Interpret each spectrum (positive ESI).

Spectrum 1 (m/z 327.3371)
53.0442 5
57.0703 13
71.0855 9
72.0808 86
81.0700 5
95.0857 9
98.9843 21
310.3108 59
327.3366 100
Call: Tentative: palmitoylputrescine (C20H42N2O, [M+H]+), CCCCCCCCCCCCCCCC(=O)NCCCCN, or a close isomer. The spectrum does not place double bonds or branches. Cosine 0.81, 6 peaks. Eluted at 6.9 min.
Peak formulas, by exact mass: m/z 327.3366 C20H43N2O+ (precursor); m/z 310.3108 C20H40NO+ (loss of NH3); m/z 95.0857 C7H11+; m/z 81.0700 C6H9+; m/z 72.0808 C4H10N+; m/z 71.0855 C5H11+; m/z 57.0703 C4H9+

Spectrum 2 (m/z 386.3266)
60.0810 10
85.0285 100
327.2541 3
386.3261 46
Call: CAR 15:0, C22H43NO4, [M+H]+; acylcarnitine by its class-specific fragments. Eluted at 6.9 min.
Peak formulas, by exact mass: m/z 386.3261 C22H44NO4+ (precursor); m/z 85.0285 C4H5O2+; m/z 60.0810 C3H10N+

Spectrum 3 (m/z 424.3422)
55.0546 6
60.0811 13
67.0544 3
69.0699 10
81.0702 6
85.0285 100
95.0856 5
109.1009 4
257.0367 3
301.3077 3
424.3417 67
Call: The ion is C25H46NO4+. Likely class: Fatty Acyls. Eluted at 7.0 min.
Peak formulas, by exact mass: m/z 424.3417 C25H46NO4+ (precursor); m/z 95.0856 C7H11+; m/z 85.0285 C4H5O2+; m/z 81.0702 C6H9+; m/z 69.0699 C5H9+; m/z 60.0811 C3H10N+; m/z 55.0546 C4H7+

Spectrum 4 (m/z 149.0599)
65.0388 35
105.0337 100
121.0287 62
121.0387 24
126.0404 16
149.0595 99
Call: Likely formula C9H8O2 ([M+H]+, ion C9H9O2+). Eluted at 7.0 min.
Peak formulas, by exact mass: m/z 149.0595 C9H9O2+ (precursor); m/z 121.0287 C7H5O2+ (loss of C2H4); m/z 105.0337 C7H5O+ (loss of C2H4O); m/z 65.0388 C5H5+ (loss of C4H4O2)
Chance of each structure for C9H8O2 [M+H]+: Vinyl benzoate, C=COC(=O)c1ccccc1 37%; 2H-1,5-benzodioxepine, C1=COc2ccccc2OC1 15%; other 48%

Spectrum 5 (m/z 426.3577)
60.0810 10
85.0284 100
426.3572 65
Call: The ion is C25H48NO4+. Eluted at 7.2 min.
Peak formulas, by exact mass: m/z 426.3572 C25H48NO4+ (precursor); m/z 85.0284 C4H5O2+; m/z 60.0810 C3H10N+

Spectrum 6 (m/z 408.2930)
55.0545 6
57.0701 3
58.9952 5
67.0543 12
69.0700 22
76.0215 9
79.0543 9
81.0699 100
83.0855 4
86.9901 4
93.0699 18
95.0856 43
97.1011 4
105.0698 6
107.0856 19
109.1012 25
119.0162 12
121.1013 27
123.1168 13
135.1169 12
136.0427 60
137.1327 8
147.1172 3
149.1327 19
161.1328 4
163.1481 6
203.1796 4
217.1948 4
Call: Likely formula C24H41NO2S ([M+H]+, ion C24H42NO2S+). Eluted at 7.2 min.
Peak formulas, by exact mass: m/z 163.1481 C12H19+; m/z 161.1328 C12H17+; m/z 149.1327 C11H17+; m/z 137.1327 C10H17+; m/z 136.0427 C4H10NO2S+; m/z 135.1169 C10H15+; m/z 123.1168 C9H15+; m/z 121.1013 C9H13+; m/z 119.0162 C4H7O2S+; m/z 109.1012 C8H13+; m/z 107.0856 C8H11+; m/z 105.0698 C8H9+; m/z 97.1011 C7H13+; m/z 95.0856 C7H11+; m/z 93.0699 C7H9+; m/z 86.9901 C3H3OS+; m/z 83.0855 C6H11+; m/z 81.0699 C6H9+; m/z 79.0543 C6H7+; m/z 76.0215 C2H6NS+; m/z 69.0700 C5H9+; m/z 67.0543 C5H7+; m/z 58.9952 C2H3S+; m/z 55.0545 C4H7+
Chance of each structure for C24H41NO2S [M+H]+: COC(=O)C(N)CSCC=C(C)CCC=C(C)CCC=C(C)CCC=C(C)C 37%; COC(=O)C(CS)NCC=C(C)CCC=C(C)CCC=C(C)CCC=C(C)C 4%; COC(=O)C(N)CSC(C=C(C)CCC=C(C)C)CC=C(C)CCC=C(C)C 3%; other 56%

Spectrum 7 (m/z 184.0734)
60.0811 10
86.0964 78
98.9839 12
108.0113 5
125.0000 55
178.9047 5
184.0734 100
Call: The ion is C5H15NO4P+. May be an in-source fragment. Eluted at 7.2 min.
Peak formulas, by exact mass: m/z 184.0734 C5H15NO4P+ (precursor); m/z 125.0000 C2H6O4P+ (loss of C3H9N); m/z 98.9839 H4O4P+ (loss of C5H11N); m/z 86.0964 C5H12N+ (loss of H3PO4); m/z 60.0811 C3H10N+

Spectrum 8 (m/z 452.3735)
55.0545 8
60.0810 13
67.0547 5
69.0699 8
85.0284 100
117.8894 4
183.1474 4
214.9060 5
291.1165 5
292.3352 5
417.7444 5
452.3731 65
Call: The ion is C27H50NO4+. Likely class: Fatty Acyls. Eluted at 7.3 min.
Peak formulas, by exact mass: m/z 452.3731 C27H50NO4+ (precursor); m/z 85.0284 C4H5O2+; m/z 69.0699 C5H9+; m/z 67.0547 C5H7+; m/z 60.0810 C3H10N+; m/z 55.0545 C4H7+

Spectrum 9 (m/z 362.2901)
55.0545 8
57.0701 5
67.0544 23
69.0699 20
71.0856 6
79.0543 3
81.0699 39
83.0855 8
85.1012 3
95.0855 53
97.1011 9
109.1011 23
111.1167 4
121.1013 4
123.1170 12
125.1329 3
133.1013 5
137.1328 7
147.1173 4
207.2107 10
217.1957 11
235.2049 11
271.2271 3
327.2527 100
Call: The ion is C19H40NO5+. Eluted at 7.4 min.
Peak formulas, by exact mass: m/z 327.2527 C19H35O4+ (loss of H2O + NH3); m/z 235.2049 C16H27O+; m/z 217.1957 C16H25+; m/z 137.1328 C10H17+; m/z 133.1013 C10H13+; m/z 123.1170 C9H15+; m/z 109.1011 C8H13+; m/z 97.1011 C7H13+; m/z 95.0855 C7H11+; m/z 83.0855 C6H11+; m/z 81.0699 C6H9+; m/z 71.0856 C5H11+; m/z 69.0699 C5H9+; m/z 67.0544 C5H7+; m/z 57.0701 C4H9+; m/z 55.0545 C4H7+

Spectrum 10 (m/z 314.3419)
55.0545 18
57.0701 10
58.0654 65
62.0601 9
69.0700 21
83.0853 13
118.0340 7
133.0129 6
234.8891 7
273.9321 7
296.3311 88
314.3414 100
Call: Likely formula C20H43NO ([M+H]+, ion C20H44NO+). Eluted at 7.5 min.
Peak formulas, by exact mass: m/z 314.3414 C20H44NO+ (precursor); m/z 296.3311 C20H42N+ (loss of H2O); m/z 83.0853 C6H11+; m/z 69.0700 C5H9+; m/z 62.0601 C2H8NO+; m/z 58.0654 C3H8N+; m/z 57.0701 C4H9+; m/z 55.0545 C4H7+

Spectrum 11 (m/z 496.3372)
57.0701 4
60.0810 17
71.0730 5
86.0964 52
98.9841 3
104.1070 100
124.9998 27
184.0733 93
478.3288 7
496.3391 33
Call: The ion is C24H51NO7P+. Likely class: Glycerophospholipids. Eluted at 7.6 min.
Peak formulas, by exact mass: m/z 496.3391 C24H51NO7P+ (precursor); m/z 478.3288 C24H49NO6P+ (loss of H2O); m/z 184.0733 C5H15NO4P+; m/z 124.9998 C2H6O4P+; m/z 104.1070 C5H14NO+; m/z 86.0964 C5H12N+; m/z 60.0810 C3H10N+

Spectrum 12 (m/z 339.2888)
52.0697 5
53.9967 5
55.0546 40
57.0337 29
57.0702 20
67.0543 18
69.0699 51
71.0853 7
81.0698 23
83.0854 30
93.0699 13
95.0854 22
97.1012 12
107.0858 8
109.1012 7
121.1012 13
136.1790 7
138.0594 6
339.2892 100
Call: The ion is C21H39O3+. Eluted at 7.6 min.
Peak formulas, by exact mass: m/z 339.2892 C21H39O3+ (precursor); m/z 121.1012 C9H13+; m/z 109.1012 C8H13+; m/z 107.0858 C8H11+; m/z 97.1012 C7H13+; m/z 95.0854 C7H11+; m/z 93.0699 C7H9+; m/z 83.0854 C6H11+; m/z 81.0698 C6H9+; m/z 71.0853 C5H11+; m/z 69.0699 C5H9+; m/z 67.0543 C5H7+; m/z 57.0702 C4H9+; m/z 57.0337 C3H5O+; m/z 55.0546 C4H7+

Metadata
Organism: Homo sapiens
Instrument: Q Exactive
Sample metadata: treatment: before Trikafta; clinical group: cystic fibrosis
Title: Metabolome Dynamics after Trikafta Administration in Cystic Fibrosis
Keywords: Cystic fibrosis, TRIKAFTA
MassIVE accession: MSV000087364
